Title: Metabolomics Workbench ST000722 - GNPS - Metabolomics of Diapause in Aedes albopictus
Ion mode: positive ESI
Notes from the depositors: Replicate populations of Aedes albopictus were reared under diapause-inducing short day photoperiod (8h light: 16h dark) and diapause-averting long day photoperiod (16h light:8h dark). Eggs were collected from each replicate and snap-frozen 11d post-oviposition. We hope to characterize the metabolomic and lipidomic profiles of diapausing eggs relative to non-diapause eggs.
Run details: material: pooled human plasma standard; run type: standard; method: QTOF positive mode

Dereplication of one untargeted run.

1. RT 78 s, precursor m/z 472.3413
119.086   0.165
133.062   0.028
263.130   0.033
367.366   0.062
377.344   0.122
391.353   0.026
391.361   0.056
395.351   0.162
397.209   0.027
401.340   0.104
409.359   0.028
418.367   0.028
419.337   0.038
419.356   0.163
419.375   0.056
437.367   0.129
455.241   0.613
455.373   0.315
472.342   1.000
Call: Not annotated.

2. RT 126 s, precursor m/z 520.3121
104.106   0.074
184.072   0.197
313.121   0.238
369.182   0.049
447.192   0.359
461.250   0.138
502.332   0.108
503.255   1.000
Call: Unassigned.

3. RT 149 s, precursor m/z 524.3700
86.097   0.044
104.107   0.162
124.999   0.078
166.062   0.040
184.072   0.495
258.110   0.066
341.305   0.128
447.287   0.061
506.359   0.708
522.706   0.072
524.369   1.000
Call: Level 3: LPC 18:0 | C26H54NO7P | [M+H]+.
Assigned peaks: 86.097 C5H12N+; 104.107 C5H14NO+; 124.999 C2H6O4P+; 166.062 C5H13NO3P+; 184.072 C5H15NO4P+; 258.110 C8H21NO6P+; 341.305 C21H41O3+ (loss of C5H14NO4P); 447.287 C23H44O6P+ (loss of C3H11NO); 506.359 C26H53NO6P+ (loss of H2O); 524.369 precursor

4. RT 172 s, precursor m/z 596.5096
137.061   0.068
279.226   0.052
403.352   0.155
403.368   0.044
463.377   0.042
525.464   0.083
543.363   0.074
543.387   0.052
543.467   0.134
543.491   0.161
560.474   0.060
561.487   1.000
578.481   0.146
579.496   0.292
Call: Not annotated.

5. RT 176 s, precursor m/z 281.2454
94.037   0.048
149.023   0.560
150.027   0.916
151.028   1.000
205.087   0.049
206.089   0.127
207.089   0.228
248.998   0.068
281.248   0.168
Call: Unassigned.
